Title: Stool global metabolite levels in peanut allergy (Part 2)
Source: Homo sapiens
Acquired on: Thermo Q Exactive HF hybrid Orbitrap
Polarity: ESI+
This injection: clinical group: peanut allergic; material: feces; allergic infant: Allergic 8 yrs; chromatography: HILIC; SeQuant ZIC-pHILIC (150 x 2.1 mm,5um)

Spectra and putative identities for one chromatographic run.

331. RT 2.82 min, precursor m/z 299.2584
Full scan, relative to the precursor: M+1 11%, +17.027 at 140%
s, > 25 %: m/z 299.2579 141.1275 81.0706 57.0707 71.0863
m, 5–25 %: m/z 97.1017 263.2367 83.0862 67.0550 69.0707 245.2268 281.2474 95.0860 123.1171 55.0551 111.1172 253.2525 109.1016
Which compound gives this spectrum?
The ion is C18H35O3+. Likely class: Fatty Acyls. Estimated probability 1.00.
Peak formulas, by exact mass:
  299.2579 = C18H35O3+ precursor
  281.2474 = C18H33O2+
  263.2367 = C18H31O+
  253.2525 = C17H33O+
  245.2268 = C18H29+
  141.1275 = C9H17O+
  123.1171 = C9H15+
  111.1172 = C8H15+
  109.1016 = C8H13+
  97.1017 = C7H13+
  95.0860 = C7H11+
  83.0862 = C6H11+
  81.0706 = C6H9+
  71.0863 = C5H11+
  69.0707 = C5H9+
  67.0550 = C5H7+
  57.0707 = C4H9+
  55.0551 = C4H7+

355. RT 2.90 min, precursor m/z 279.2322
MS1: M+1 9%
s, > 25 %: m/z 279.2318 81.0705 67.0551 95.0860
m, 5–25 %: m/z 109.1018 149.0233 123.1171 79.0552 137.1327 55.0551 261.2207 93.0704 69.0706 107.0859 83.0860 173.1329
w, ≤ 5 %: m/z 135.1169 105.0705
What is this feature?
The ion is C18H31O2+. Likely class: Fatty Acyls. Estimated probability 1.00.
Peak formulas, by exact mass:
  279.2318 = C18H31O2+ precursor
  261.2207 = C18H29O+
  137.1327 = C10H17+
  135.1169 = C10H15+
  123.1171 = C9H15+
  109.1018 = C8H13+
  107.0859 = C8H11+
  105.0705 = C8H9+
  95.0860 = C7H11+
  93.0704 = C7H9+
  83.0860 = C6H11+
  81.0705 = C6H9+
  79.0552 = C6H7+
  69.0706 = C5H9+
  67.0551 = C5H7+
  55.0551 = C4H7+

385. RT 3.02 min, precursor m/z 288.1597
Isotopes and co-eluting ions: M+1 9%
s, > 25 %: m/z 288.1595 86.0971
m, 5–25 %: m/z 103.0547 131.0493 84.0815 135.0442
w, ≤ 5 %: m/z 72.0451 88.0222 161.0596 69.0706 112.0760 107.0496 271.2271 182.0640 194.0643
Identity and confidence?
Ion C17H22NO3+, likely [M+H]+ of C17H21NO3; structure open. Likely class: Benzodioxoles. Estimated probability 0.94.
Ranked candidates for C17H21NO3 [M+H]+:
  5-(1,3-benzodioxol-5-yl)-1-piperidin-1-ylpent-4-en-1-one, O=C(CCC=Cc1ccc2c(c1)OCO2)N1CCCCC1 (in silico): 0.15
  not listed: 0.85
Peak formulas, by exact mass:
  288.1595 = C17H22NO3+ precursor
  161.0596 = C10H9O2+
  135.0442 = C8H7O2+
  131.0493 = C9H7O+
  112.0760 = C6H10NO+
  107.0496 = C7H7O+
  103.0547 = C8H7+
  86.0971 = C5H12N+
  84.0815 = C5H10N+
  72.0451 = C3H6NO+
  69.0706 = C5H9+

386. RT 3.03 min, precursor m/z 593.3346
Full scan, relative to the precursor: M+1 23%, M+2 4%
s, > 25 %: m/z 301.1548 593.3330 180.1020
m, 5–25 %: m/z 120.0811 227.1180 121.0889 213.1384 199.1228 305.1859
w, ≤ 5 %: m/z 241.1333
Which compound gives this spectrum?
The ion is C33H45N4O6+. Likely class: Tetrapyrroles and derivatives. Estimated probability 0.92.
Peak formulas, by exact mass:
  593.3330 = C33H45N4O6+ precursor
  305.1859 = C17H25N2O3+
  301.1548 = C17H21N2O3+
  241.1333 = C15H17N2O+
  227.1180 = C14H15N2O+
  213.1384 = C14H17N2+
  199.1228 = C13H15N2+
  180.1020 = C10H14NO2+
  120.0811 = C8H10N+

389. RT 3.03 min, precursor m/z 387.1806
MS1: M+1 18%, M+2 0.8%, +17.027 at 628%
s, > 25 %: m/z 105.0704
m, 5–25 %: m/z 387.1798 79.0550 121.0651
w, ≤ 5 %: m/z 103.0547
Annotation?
The ion is C22H27O6+. Estimated probability 0.99.
Peak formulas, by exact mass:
  387.1798 = C22H27O6+ precursor
  121.0651 = C8H9O+
  105.0704 = C8H9+
  103.0547 = C8H7+
  79.0550 = C6H7+

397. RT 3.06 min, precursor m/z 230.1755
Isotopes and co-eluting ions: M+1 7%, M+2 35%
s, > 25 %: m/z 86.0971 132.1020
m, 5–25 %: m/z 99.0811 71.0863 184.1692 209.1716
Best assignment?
Ion C12H24NO3+, likely [M+H]+ of C12H23NO3; structure open. Likely class: Carboxylic acids and derivatives. Estimated probability 0.98.
Peak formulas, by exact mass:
  184.1692 = C11H22NO+
  132.1020 = C6H14NO2+
  99.0811 = C6H11O+
  86.0971 = C5H12N+
  71.0863 = C5H11+

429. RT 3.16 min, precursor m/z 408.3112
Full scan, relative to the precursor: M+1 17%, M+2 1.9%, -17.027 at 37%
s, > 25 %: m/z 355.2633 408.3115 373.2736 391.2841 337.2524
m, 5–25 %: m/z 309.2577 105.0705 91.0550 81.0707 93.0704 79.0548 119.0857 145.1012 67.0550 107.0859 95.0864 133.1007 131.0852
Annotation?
Ion C24H42NO4+, likely [M+NH4]+ of C24H38O4; structure open. Likely class: Steroids and steroid derivatives. Estimated probability 0.81.
Ranked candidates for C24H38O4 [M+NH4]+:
  7alpha-hydroxy-3-oxo-5beta-cholan-24-oate, CC(CCC(=O)O)C1CCC2C3C(O)CC4CC(=O)CCC4(C)C3CCC12C: 0.24
  12alpha-hydroxy-3-oxo-5beta-cholan-24-oate, CC(CCC(=O)O)C1CCC2C3CCC4CC(=O)CCC4(C)C3CC(O)C12C: 0.22
  CC(CCC(=O)O)C1CCC2C3CC(=O)C4CC(O)CCC4(C)C3CCC12C: 0.11
  1alpha-Hydroxy-3-oxo-5beta-cholan-24-oic Acid, CC(CCC(=O)O)C1CCC2C3CCC4CC(=O)CC(O)C4(C)C3CCC12C: 0.04
  7-Ketoisodeoxycholic acid, CC(CCC(=O)O)C1CCC2C3C(=O)CC4CCCCC4(C)C3CC(O)C12C: 0.04
  not listed: 0.35
Peak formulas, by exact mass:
  408.3115 = C24H42NO4+ precursor
  391.2841 = C24H39O4+
  373.2736 = C24H37O3+
  355.2633 = C24H35O2+
  337.2524 = C24H33O+
  309.2577 = C23H33+
  145.1012 = C11H13+
  133.1007 = C10H13+
  131.0852 = C10H11+
  119.0857 = C9H11+
  107.0859 = C8H11+
  105.0705 = C8H9+
  95.0864 = C7H11+
  93.0704 = C7H9+
  91.0550 = C7H7+
  81.0707 = C6H9+
  79.0548 = C6H7+
  67.0550 = C5H7+

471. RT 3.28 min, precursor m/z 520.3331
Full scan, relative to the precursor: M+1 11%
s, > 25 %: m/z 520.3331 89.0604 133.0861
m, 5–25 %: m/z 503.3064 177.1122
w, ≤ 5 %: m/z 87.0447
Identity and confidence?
[M+NH4]+, C22H46O12, OCCOCCOCCOCCOCCOCCOCCOCCOCCOCCOCCO, undecaethylene glycol [level 2].
Peak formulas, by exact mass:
  520.3331 = C22H50NO12+ precursor
  503.3064 = C22H47O12+
  177.1122 = C8H17O4+ from *CCOCCOCCOCCO
  133.0861 = C6H13O3+ from *CCOCCOCCO
  89.0604 = C4H9O2+ from *CCOCCO
  87.0447 = C4H7O2+

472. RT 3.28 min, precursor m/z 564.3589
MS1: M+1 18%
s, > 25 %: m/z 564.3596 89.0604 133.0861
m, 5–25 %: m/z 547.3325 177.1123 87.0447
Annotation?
[M+NH4]+, C24H50O13, OCCOCCOCCOCCOCCOCCOCCOCCOCCOCCOCCOCCO, dodecaethylene glycol [level 2]. Class: Organic oxygen compounds > Organooxygen compounds.
Peak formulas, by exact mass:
  564.3596 = C24H54NO13+ precursor
  547.3325 = C24H51O13+
  177.1123 = C8H17O4+ from *CCOCCOCCOCCO
  133.0861 = C6H13O3+ from *CCOCCOCCO
  89.0604 = C4H9O2+ from *CCOCCO
  87.0447 = C4H7O2+

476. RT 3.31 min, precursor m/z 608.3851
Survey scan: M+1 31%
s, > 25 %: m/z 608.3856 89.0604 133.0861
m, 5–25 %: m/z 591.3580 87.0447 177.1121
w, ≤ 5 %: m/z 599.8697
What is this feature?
[M+NH4]+ of C26H54O14. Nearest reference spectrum HO-PEG13-OH, C(COCCOCCOCCOCCOCCOCCOCCOCCOCCO)OCCOCCOCCO; the fit is partial, so an isomer is as likely.
Peak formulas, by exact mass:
  608.3856 = C26H58NO14+ precursor
  177.1121 = C8H17O4+
  133.0861 = C6H13O3+
  89.0604 = C4H9O2+
  87.0447 = C4H7O2+

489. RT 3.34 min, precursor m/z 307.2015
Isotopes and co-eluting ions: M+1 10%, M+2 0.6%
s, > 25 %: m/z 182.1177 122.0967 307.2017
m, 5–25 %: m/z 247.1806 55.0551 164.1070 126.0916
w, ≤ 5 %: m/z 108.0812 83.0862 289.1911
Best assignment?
Tentative composition C17H27N2O3+. Estimated probability 0.51.
Peak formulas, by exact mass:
  307.2017 = C17H27N2O3+ precursor
  289.1911 = C17H25N2O2+
  247.1806 = C15H23N2O+
  182.1177 = C10H16NO2+
  164.1070 = C10H14NO+
  126.0916 = C7H12NO+
  122.0967 = C8H12N+
  108.0812 = C7H10N+
  83.0862 = C6H11+
  55.0551 = C4H7+

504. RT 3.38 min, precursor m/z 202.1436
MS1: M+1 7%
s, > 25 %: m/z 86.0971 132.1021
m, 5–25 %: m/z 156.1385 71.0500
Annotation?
Ion C10H20NO3+, likely [M+H]+ of C10H19NO3; structure open. Likely class: Carboxylic acids and derivatives. Estimated probability 1.00.
Peak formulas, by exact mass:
  156.1385 = C9H18NO+
  132.1021 = C6H14NO2+
  86.0971 = C5H12N+
  71.0500 = C4H7O+

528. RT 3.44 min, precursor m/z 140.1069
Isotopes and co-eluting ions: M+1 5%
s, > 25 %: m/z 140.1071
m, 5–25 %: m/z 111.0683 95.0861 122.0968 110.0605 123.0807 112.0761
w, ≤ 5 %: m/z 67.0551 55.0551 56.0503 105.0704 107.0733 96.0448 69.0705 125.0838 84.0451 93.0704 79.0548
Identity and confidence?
The ion is C8H14NO+. Estimated probability 0.99.
Peak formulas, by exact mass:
  140.1071 = C8H14NO+ precursor
  123.0807 = C8H11O+
  122.0968 = C8H12N+
  112.0761 = C6H10NO+
  110.0605 = C6H8NO+
  107.0733 = C7H9N+•
  105.0704 = C8H9+
  96.0448 = C5H6NO+
  95.0861 = C7H11+
  93.0704 = C7H9+
  84.0451 = C4H6NO+
  79.0548 = C6H7+
  69.0705 = C5H9+
  67.0551 = C5H7+
  56.0503 = C3H6N+
  55.0551 = C4H7+

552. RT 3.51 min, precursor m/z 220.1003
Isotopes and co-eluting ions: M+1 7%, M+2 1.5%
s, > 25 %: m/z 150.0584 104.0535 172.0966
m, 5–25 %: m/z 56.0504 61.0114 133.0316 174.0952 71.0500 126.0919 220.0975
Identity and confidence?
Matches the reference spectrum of Met-C4:0. Formula C9H17NO3S, ion [M+H]+, structure CCCC(=O)NC(CCSC)C(=O)O. A positional isomer or stereoisomer could give the same spectrum.
Peak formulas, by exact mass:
  174.0952 = C8H16NOS+
  172.0966 = C8H14NO3+
  150.0584 = C5H12NO2S+ from *NC(CCSC)C(=O)O
  133.0316 = C5H9O2S+ from *C(CCSC)C(=O)O
  126.0919 = C7H12NO+
  104.0535 = C4H10NS+
  71.0500 = C4H7O+ from *C(=O)CCC
  61.0114 = C2H5S+
  56.0504 = C3H6N+

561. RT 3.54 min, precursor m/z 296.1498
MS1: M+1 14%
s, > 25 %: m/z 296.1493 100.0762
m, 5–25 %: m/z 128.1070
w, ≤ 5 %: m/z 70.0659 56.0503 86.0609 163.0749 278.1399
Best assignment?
Ion C15H22NO5+, likely [M+H]+ of C15H21NO5; structure open. Likely class: Benzene and substituted derivatives. Estimated probability 0.95.
Ranked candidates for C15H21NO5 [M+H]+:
  O=C(O)COc1ccc(OCCCN2CCOCC2)cc1 (in silico): 0.20
  not listed: 0.80
Peak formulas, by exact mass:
  296.1493 = C15H22NO5+ precursor
  278.1399 = C15H20NO4+
  163.0749 = C10H11O2+
  128.1070 = C7H14NO+
  100.0762 = C5H10NO+
  86.0609 = C4H8NO+
  70.0659 = C4H8N+
  56.0503 = C3H6N+

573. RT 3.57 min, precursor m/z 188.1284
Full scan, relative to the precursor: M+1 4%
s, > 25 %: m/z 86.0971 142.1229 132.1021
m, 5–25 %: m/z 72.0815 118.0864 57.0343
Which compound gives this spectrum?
Ion C9H18NO3+, likely [M+H]+ of C9H17NO3; structure open. Estimated probability 0.98.
Peak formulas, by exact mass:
  142.1229 = C8H16NO+
  132.1021 = C6H14NO2+
  118.0864 = C5H12NO2+
  86.0971 = C5H12N+
  72.0815 = C4H10N+
  57.0343 = C3H5O+

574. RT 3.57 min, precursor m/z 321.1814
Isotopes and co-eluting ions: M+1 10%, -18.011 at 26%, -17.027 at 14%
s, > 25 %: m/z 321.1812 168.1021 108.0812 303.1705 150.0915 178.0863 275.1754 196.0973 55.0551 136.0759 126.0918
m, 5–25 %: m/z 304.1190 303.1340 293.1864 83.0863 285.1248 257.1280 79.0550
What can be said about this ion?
Ion C17H25N2O4+, likely [M+H]+ of C17H24N2O4; structure open. Estimated probability 0.89.
Peak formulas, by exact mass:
  321.1812 = C17H25N2O4+ precursor
  303.1705 = C17H23N2O3+
  293.1864 = C16H25N2O3+
  275.1754 = C16H23N2O2+
  257.1280 = C15H17N2O2+
  196.0973 = C10H14NO3+
  178.0863 = C10H12NO2+
  168.1021 = C9H14NO2+
  150.0915 = C9H12NO+
  136.0759 = C8H10NO+
  126.0918 = C7H12NO+
  108.0812 = C7H10N+
  83.0863 = C6H11+
  79.0550 = C6H7+
  55.0551 = C4H7+

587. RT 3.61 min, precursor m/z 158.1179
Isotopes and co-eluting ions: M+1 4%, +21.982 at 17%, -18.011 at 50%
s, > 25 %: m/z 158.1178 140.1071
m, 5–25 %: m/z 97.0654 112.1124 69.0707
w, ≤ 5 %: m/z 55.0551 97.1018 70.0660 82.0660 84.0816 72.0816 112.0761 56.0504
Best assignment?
Ion C8H16NO2+, likely [M+H]+ of C8H15NO2; structure open. Estimated probability 0.93.
Peak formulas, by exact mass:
  158.1178 = C8H16NO2+ precursor
  140.1071 = C8H14NO+
  112.1124 = C7H14N+
  112.0761 = C6H10NO+
  97.1018 = C7H13+
  97.0654 = C6H9O+
  84.0816 = C5H10N+
  82.0660 = C5H8N+
  72.0816 = C4H10N+
  70.0660 = C4H8N+
  69.0707 = C5H9+
  56.0504 = C3H6N+
  55.0551 = C4H7+

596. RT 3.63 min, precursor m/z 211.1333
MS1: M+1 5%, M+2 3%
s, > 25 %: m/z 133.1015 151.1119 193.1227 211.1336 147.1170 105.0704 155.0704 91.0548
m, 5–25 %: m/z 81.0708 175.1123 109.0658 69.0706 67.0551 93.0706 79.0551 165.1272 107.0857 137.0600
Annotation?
Jasmonic acid, C12H18O3, [M+H]+, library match (level 2). SMILES CCC=CCC1C(=O)CCC1CC(=O)O Regioisomers cannot be ruled out by MS2.
Peak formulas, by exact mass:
  211.1336 = C12H19O3+ precursor
  193.1227 = C12H17O2+
  175.1123 = C12H15O+
  165.1272 = C11H17O+
  155.0704 = C8H11O3+ from *CC1C(=O)CCC1CC(=O)O
  151.1119 = C10H15O+ from *C1CCC(=O)C1CC=CCC
  147.1170 = C11H15+
  137.0600 = C8H9O2+
  133.1015 = C10H13+
  109.0658 = C7H9O+
  107.0857 = C8H11+
  105.0704 = C8H9+
  93.0706 = C7H9+
  91.0548 = C7H7+
  81.0708 = C6H9+
  79.0551 = C6H7+
  69.0706 = C5H9+ from *CC=CCC
  67.0551 = C5H7+

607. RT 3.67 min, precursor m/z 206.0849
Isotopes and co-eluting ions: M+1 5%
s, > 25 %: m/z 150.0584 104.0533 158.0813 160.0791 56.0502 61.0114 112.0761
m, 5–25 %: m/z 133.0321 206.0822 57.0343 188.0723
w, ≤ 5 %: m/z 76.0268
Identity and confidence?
[M+H]+ of C8H15NO3S; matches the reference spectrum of CCC(=O)NC(CCSC)C(=O)O. No standard was run, so an isomer is possible.
Peak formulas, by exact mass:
  160.0791 = C7H14NOS+
  158.0813 = C7H12NO3+
  150.0584 = C5H12NO2S+ from *NC(CCSC)C(=O)O
  133.0321 = C5H9O2S+ from *C(CCSC)C(=O)O
  112.0761 = C6H10NO+
  104.0533 = C4H10NS+
  61.0114 = C2H5S+
  57.0343 = C3H5O+
  56.0502 = C3H6N+

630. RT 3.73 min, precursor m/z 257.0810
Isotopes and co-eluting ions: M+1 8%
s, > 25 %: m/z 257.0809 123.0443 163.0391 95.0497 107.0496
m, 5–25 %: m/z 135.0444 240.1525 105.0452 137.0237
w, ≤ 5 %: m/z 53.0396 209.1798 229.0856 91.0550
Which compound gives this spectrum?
[M+H]+ of C15H12O4. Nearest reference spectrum Dihydrodaidzein, O=C1c2ccc(O)cc2OCC1c1ccc(O)cc1; the fit is partial, so an isomer is as likely. Compound class: Phenylpropanoids and polyketides > Isoflavonoids.
Peak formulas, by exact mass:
  257.0809 = C15H13O4+ precursor
  229.0856 = C14H13O3+
  163.0391 = C9H7O3+
  137.0237 = C7H5O3+
  135.0444 = C8H7O2+
  123.0443 = C7H7O2+
  107.0496 = C7H7O+
  95.0497 = C6H7O+
  91.0550 = C7H7+
  53.0396 = C4H5+

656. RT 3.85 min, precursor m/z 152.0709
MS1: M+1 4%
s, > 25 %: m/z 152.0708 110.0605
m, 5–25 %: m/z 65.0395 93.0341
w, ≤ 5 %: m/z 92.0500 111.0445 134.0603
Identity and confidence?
C8H9NO2, seen as [M+H]+. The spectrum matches Acetaminophen, c1(O)ccc(NC(C)=O)cc1 (MSI level 2). The spectrum does not separate it from 2-Acetamidophenol (CC(=O)Nc1ccccc1O). Belongs to Benzenoids / Phenols.
Peak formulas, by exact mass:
  152.0708 = C8H10NO2+ precursor
  134.0603 = C8H8NO+
  111.0445 = C6H7O2+
  110.0605 = C6H8NO+
  93.0341 = C6H5O+
  92.0500 = C6H6N+
  65.0395 = C5H5+

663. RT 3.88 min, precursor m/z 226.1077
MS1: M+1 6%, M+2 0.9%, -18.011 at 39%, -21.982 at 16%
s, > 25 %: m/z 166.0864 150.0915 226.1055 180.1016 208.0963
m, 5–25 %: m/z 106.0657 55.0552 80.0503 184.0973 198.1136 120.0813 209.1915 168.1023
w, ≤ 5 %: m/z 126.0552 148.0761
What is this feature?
No confident match or formula.

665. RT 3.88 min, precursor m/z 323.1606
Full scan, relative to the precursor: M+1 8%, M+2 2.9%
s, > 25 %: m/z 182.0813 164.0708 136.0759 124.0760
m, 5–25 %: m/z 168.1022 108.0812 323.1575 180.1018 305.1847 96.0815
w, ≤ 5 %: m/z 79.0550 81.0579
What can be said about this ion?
Tentative composition C16H23N2O5+. Estimated probability 0.51.
Peak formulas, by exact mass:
  323.1575 = C16H23N2O5+ precursor
  182.0813 = C9H12NO3+
  180.1018 = C10H14NO2+
  168.1022 = C9H14NO2+
  164.0708 = C9H10NO2+
  136.0759 = C8H10NO+
  124.0760 = C7H10NO+
  108.0812 = C7H10N+
  96.0815 = C6H10N+
  79.0550 = C6H7+

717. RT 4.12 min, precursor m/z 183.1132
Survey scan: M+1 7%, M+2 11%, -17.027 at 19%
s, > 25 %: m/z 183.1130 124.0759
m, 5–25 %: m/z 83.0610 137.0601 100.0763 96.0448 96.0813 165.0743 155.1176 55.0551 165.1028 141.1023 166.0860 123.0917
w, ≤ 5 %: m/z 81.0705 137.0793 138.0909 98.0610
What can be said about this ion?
Tentative composition C9H15N2O2+. Estimated probability 0.80.
Peak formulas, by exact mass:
  183.1130 = C9H15N2O2+ precursor
  166.0860 = C9H12NO2+
  165.1028 = C9H13N2O+
  155.1176 = C8H15N2O+
  141.1023 = C7H13N2O+
  138.0909 = C8H12NO+
  137.0601 = C8H9O2+
  124.0759 = C7H10NO+
  123.0917 = C7H11N2+
  100.0763 = C5H10NO+
  98.0610 = C5H8NO+
  96.0813 = C6H10N+
  96.0448 = C5H6NO+
  83.0610 = C4H7N2+
  81.0705 = C6H9+
  55.0551 = C4H7+

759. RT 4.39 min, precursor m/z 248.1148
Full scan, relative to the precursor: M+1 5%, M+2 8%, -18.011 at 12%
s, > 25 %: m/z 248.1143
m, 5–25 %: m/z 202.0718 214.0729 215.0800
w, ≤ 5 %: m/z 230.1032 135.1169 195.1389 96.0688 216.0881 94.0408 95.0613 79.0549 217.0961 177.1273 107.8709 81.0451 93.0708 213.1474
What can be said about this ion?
Formula C11H13N5O2 ([M+H]+), rings plus double bonds: 8. No structure assigned.
Peak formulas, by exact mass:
  248.1143 = C11H14N5O2+ precursor
  230.1032 = C11H12N5O+
  216.0881 = C10H10N5O+
  215.0800 = C10H9N5O+•
  214.0729 = C10H8N5O+
  202.0718 = C9H8N5O+
  95.0613 = C5H7N2+
  94.0408 = C4H4N3+
  93.0708 = C7H9+
  81.0451 = C4H5N2+
  79.0549 = C6H7+

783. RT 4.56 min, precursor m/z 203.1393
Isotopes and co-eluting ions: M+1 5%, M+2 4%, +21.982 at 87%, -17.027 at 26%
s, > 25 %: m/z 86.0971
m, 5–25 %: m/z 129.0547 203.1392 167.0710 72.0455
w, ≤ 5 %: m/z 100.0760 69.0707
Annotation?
Ion C9H19N2O3+, likely [M+H]+ of C9H18N2O3; structure open. Estimated probability 0.95.
Ranked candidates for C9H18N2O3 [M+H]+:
  Ala-Ile, CCC(C)C(NC(=O)C(C)N)C(=O)O: 0.23
  Ala-Leu, CC(C)CC(NC(=O)C(C)N)C(=O)O: 0.04
  not listed: 0.73
Peak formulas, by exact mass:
  203.1392 = C9H19N2O3+ precursor
  129.0547 = C6H9O3+
  100.0760 = C5H10NO+
  86.0971 = C5H12N+
  69.0707 = C5H9+

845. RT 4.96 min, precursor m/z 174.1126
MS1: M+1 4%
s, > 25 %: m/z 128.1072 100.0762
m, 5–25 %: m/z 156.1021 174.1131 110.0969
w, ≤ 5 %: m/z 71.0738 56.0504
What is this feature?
Ion C8H16NO3+, likely [M+H]+ of C8H15NO3; structure open. Estimated probability 0.93.
Ranked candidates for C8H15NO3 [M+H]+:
  3-methyl-2-(2-oxopropylamino)butanoic acid, CC(=O)CNC(C(=O)O)C(C)C: 0.44
  2,6,6-trimethylmorpholine-3-carboxylic acid, CC1OC(C)(C)CNC1C(=O)O: 0.07
  CC(C=O)NC(C(=O)O)C(C)C: 0.05
  not listed: 0.44
Peak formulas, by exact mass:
  174.1131 = C8H16NO3+ precursor
  156.1021 = C8H14NO2+
  128.1072 = C7H14NO+
  110.0969 = C7H12N+
  100.0762 = C5H10NO+
  56.0504 = C3H6N+

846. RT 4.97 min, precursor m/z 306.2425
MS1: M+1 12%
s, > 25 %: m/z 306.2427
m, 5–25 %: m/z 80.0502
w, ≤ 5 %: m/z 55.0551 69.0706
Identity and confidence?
The ion is C19H32NO2+. Estimated probability 1.00.
Peak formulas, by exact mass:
  306.2427 = C19H32NO2+ precursor
  80.0502 = C5H6N+
  69.0706 = C5H9+
  55.0551 = C4H7+
